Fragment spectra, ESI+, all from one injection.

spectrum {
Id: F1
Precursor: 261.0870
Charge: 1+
	70.066: 0.13 <C4H8N+>
	98.061: 0.04 <C5H8NO+>
	106.065: 0.04 <C7H8N+>
	107.050: 0.08 <C7H7O+>
	130.065: 0.05 <C9H8N+>
	132.045: 0.07 <C8H6NO+>
	136.076: 0.17 <C8H10NO+>
	143.060: 0.02 <C9H7N2+>
	144.081: 0.03 <C10H10N+>
	145.076: 0.13 <C9H9N2+>
	150.055: 0.04 <C8H8NO2+>
	154.064: 0.05
	155.082: 0.03
	156.081: 0.04 <C11H10N+>
	171.092: 0.14 <C11H11N2+>
	172.099: 0.03 <C11H12N2+•>
	174.055: 0.03 <C10H8NO2+>
	198.055: 0.02 <C12H8NO2+>
	215.082: 0.03 <C12H11N2O2+>
	217.097: 0.10 <C12H13N2O2+>
	243.077: 0.03 <C13H11N2O3+>
	261.087: 1.00 <C13H13N2O4+ precursor>
}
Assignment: Ion C13H13N2O4+, likely [M+H]+ of C13H12N2O4; structure open. Estimated probability 0.84. Retention 15.7 min.

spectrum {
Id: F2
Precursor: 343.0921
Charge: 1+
	70.066: 0.23 <C4H8N+>
	86.097: 0.21
	94.029: 0.39 <C5H4NO+>
	96.045: 0.30 <C5H6NO+>
	110.061: 0.27 <C6H8NO+>
	125.024: 0.26 <C6H5O3+>
	130.065: 0.56 <C9H8N+>
	132.044: 0.30 <C8H6NO+>
	132.081: 0.22 <C9H10N+>
	146.060: 0.42 <C9H8NO+>
	152.034: 0.52 <C7H6NO3+>
	154.050: 0.20 <C7H8NO3+>
	158.060: 0.69 <C10H8NO+>
	160.076: 1.00 <C10H10NO+>
	166.050: 0.28 <C8H8NO3+>
	175.087: 0.25 <C10H11N2O+>
	185.071: 0.44 <C11H9N2O+>
	198.040: 0.87 <C8H8NO5+>
	231.077: 0.25 <C12H11N2O3+>
	253.097: 0.25 <C15H13N2O2+>
	297.087: 0.26 <C16H13N2O4+>
	343.091: 0.35 <C17H15N2O6+ precursor>
}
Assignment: Ion C17H15N2O6+, likely [M+H]+ of C17H14N2O6; structure open. Estimated probability 0.82. Retention 15.7 min.

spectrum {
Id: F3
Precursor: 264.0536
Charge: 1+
	73.029: 0.08 <C3H5O2+>
	76.022: 0.49 <C2H6NS+>
	83.013: 0.06 <C4H3O2+>
	86.991: 0.03
	101.024: 0.10 <C4H5O3+>
	102.001: 0.03
	105.001: 0.07 <C3H5O2S+>
	112.022: 0.06 <C5H6NS+>
	114.038: 0.08 <C5H8NS+>
	118.032: 0.37 <C4H8NOS+>
	119.034: 0.05
	120.081: 0.10 <C8H10N+>
	122.027: 1.00 <C3H8NO2S+>
	146.027: 0.22 <C5H8NO2S+>
	158.027: 0.13 <C6H8NO2S+>
	164.038: 0.49 <C5H10NO3S+>
	176.038: 0.13 <C6H10NO3S+>
	204.033: 0.28 <C7H10NO4S+>
	218.048: 0.03
	218.081: 0.03
	222.043: 0.24 <C7H12NO5S+>
	246.043: 0.04
}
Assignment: Ion C9H14NO6S+, likely [M+H]+ of C9H13NO6S; structure open. Class: Carboxylic acids and derivatives. Estimated probability 0.98. Retention 15.8 min.

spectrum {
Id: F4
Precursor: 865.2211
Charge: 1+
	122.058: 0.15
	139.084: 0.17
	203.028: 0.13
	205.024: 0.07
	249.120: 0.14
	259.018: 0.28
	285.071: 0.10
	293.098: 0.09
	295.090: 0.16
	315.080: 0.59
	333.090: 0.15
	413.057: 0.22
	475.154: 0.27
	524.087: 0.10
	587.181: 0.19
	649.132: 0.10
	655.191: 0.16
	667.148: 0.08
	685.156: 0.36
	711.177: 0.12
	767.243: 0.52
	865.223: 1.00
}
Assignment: Not annotated. Retention 15.9 min.

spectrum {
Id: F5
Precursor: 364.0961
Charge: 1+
	70.066: 0.01
	84.045: 0.01
	88.040: 0.01
	131.060: 0.02
	155.060: 0.11 <C10H7N2+>
	156.068: 0.01
	157.076: 0.02
	170.045: 0.02
	171.056: 0.02
	173.071: 0.07 <C10H9N2O+>
	183.055: 0.14 <C11H7N2O+>
	189.048: 0.01
	201.066: 1.00 <C11H9N2O2+>
	248.128: 0.02
}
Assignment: Ion C16H18N3O5S+, likely [M+H]+ of C16H17N3O5S; structure open. Estimated probability 0.81. Retention 15.9 min.

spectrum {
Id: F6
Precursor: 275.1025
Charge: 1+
	70.066: 0.06 <C4H8N+>
	74.024: 0.09 <C2H4NO2+>
	86.006: 0.06
	116.071: 0.10 <C5H10NO2+>
	118.065: 0.11 <C8H8N+>
	129.070: 0.06 <C10H9+>
	130.065: 0.16 <C9H8N+>
	132.012: 0.06
	156.081: 0.27 <C11H10N+>
	159.092: 0.78 <C10H11N2+>
	168.081: 0.15 <C12H10N+>
	184.076: 0.77 <C12H10NO+>
	185.108: 0.05 <C12H13N2+>
	188.071: 0.09 <C11H10NO2+>
	194.060: 0.05 <C13H8NO+>
	202.086: 1.00 <C12H12NO2+>
	212.071: 0.07 <C13H10NO2+>
	229.064: 0.10
	233.080: 0.05
	240.065: 0.10 <C14H10NO3+>
	258.076: 0.10 <C14H12NO4+>
	275.103: 0.17 <C14H15N2O4+ precursor>
}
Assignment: Best formula C14H14N2O4 as [M+H]+; not identified further. Retention 15.9 min.

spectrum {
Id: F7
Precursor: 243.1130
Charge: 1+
	70.066: 0.05 <C4H8N+>
	72.082: 0.03
	81.070: 0.05 <C6H9+>
	82.066: 0.05 <C5H8N+>
	84.081: 0.04 <C5H10N+>
	91.055: 0.07 <C7H7+>
	100.113: 0.06
	109.101: 0.06
	110.097: 0.25
	114.055: 0.04 <C5H8NO2+>
	123.081: 0.04 <C8H11O+>
	126.128: 0.09
	131.049: 0.04
	151.050: 0.17 <C7H7N2O2+>
	152.058: 1.00 <C7H8N2O2+•>
	153.139: 0.28
	160.112: 0.22 <C11H14N+>
	170.096: 0.09 <C12H12N+>
	187.123: 0.41 <C12H15N2+>
	197.128: 0.39
	215.118: 0.30 <C13H15N2O+>
	243.112: 0.63 <C14H15N2O2+ precursor>
}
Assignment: Composition C14H15N2O2+; not identified further. Estimated probability 1.00. Retention 15.9 min.
Ranked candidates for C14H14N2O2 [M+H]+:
- cyclo(6,7-en-Pro-Phe), O=C1NC(Cc2ccccc2)C(=O)N2CCC=C12 (40%)
- something else (60%)

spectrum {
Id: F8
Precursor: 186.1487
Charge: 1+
	70.066: 0.10 <C4H8N+>
	71.050: 0.02
	84.045: 0.11 <C4H6NO+>
	84.081: 0.09 <C5H10N+>
	85.029: 0.65 <C4H5O2+>
	98.061: 0.04 <C5H8NO+>
	99.045: 0.06 <C5H7O2+>
	112.022: 0.04
	112.076: 0.02
	113.048: 0.05
	114.055: 1.00 <C5H8NO2+>
	116.071: 0.04 <C5H10NO2+>
	126.055: 0.38
	127.040: 0.04
	138.055: 0.02
	140.071: 0.07
	140.107: 0.05 <C8H14NO+>
	140.143: 0.37 <C9H18N+>
	144.066: 0.05
	145.050: 0.05
	168.066: 0.03
	186.149: 0.55 <C10H20NO2+ precursor>
}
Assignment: Ion C10H20NO2+, likely [M+H]+ of C10H19NO2; structure open. Estimated probability 0.93. Retention 15.9 min.

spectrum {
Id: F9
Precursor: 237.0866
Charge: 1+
	74.024: 0.05 <C2H4NO2+>
	81.071: 0.04
	83.086: 0.03
	93.071: 0.03
	95.086: 0.04
	97.101: 0.02
	107.086: 0.03
	109.101: 0.02
	121.102: 0.02
	128.050: 0.02
	130.065: 0.09 <C9H8N+>
	132.045: 0.09 <C8H6NO+>
	135.117: 0.02
	146.060: 1.00 <C9H8NO+>
	149.133: 0.02
	157.076: 0.05 <C10H9N2+>
	158.060: 0.12 <C10H8NO+>
	174.055: 0.02
	175.087: 0.04 <C10H11N2O+>
	219.077: 0.19 <C11H11N2O3+>
	219.210: 0.03
	237.085: 0.04 <C11H13N2O4+ precursor>
}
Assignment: Composition C11H13N2O4+; not identified further. Estimated probability 0.99. Retention 15.9 min.
Ranked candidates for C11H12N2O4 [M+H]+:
- 3-(3-hydroxy-2-oxo-2,3-dihydro-1H-indol-3-yl)-alanine, NC(CC1(O)C(=O)Nc2ccccc21)C(=O)O (33%)
- O=C(O)C(Cc1c[nH]c2ccc(O)cc12)NO (6%)
- Formylkynurenine, NC(CC(=O)c1ccccc1NC=O)C(=O)O (4%)
- something else (57%)

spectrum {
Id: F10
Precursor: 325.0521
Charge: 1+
	70.066: 0.02
	74.007: 0.08 <C2H4NS+>
	74.024: 0.03 <C2H4NO2+>
	81.071: 0.02
	88.040: 0.02
	112.040: 0.02
	116.017: 0.17 <C4H6NOS+>
	118.033: 0.02
	120.012: 0.07 <C3H6NO2S+>
	120.996: 0.11 <C3H5O3S+>
	122.027: 0.16 <C3H8NO2S+>
	131.994: 0.02 <C4H6NS2+>
	146.027: 0.07 <C5H8NO2S+>
	153.999: 0.05 <C3H8NO2S2+>
	162.022: 1.00 <C5H8NO3S+>
	164.038: 0.21 <C5H10NO3S+>
	177.999: 0.06 <C5H8NO2S2+>
	237.036: 0.06 <C7H13N2O3S2+>
	279.047: 0.09 <C9H15N2O4S2+>
	283.043: 0.09 <C8H15N2O5S2+>
	293.210: 0.02
	307.041: 0.02
}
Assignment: Level 2: N,N'-Diacetyl-L-cystine | C10H16N2O6S2 | [M+H]+ | CC(=O)NC(CSSCC(NC(C)=O)C(=O)O)C(=O)O. Class: Organic acids and derivatives / Carboxylic acids and derivatives. Retention 16.0 min.

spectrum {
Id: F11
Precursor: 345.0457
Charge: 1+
	70.066: 0.03
	72.082: 0.02
	81.034: 1.00 <C5H5O+>
	84.045: 0.02
	86.097: 0.06
	103.055: 0.03
	121.027: 0.06 <C5H6NaO2+>
	130.065: 0.02
	149.032: 0.07 <C5H6N2NaO2+>
	161.079: 0.02
	168.081: 0.03
	172.952: 0.02
	197.092: 0.02
	200.993: 0.45 <C5H7NaO5P+>
	209.108: 0.02
	219.003: 0.17 <C5H9NaO6P+>
	247.070: 0.03 <C10H12N2NaO4+>
	265.079: 0.02 <C10H14N2NaO5+>
	280.986: 0.02
	283.108: 0.05
	328.081: 0.01
	345.046: 0.22 <C10H15N2NaO8P+ precursor>
}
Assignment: Level 3: C10H15N2O8P | [M+Na]+ | Thymidine 5'-monophosphate or isomer | n1(C2CC(O)C(COP(=O)(O)O)O2)cc(C)c(=O)[nH]c1=O. Belongs to Nucleosides, nucleotides, and analogues > Pyrimidine nucleotides. Retention 16.0 min.

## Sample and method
Study organism: Streptomyces
Mass spectrometer: Q Exactive
Study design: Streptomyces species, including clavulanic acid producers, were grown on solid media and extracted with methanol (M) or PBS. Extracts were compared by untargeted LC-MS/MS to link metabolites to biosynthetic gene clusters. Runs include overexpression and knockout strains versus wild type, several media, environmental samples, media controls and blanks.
This injection: genotype: wild type; extract: methanol; medium: SY
Dataset: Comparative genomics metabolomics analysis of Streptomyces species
Tags: Clavulanic acid, Streptomyces, Microbial metabolomics
Accession: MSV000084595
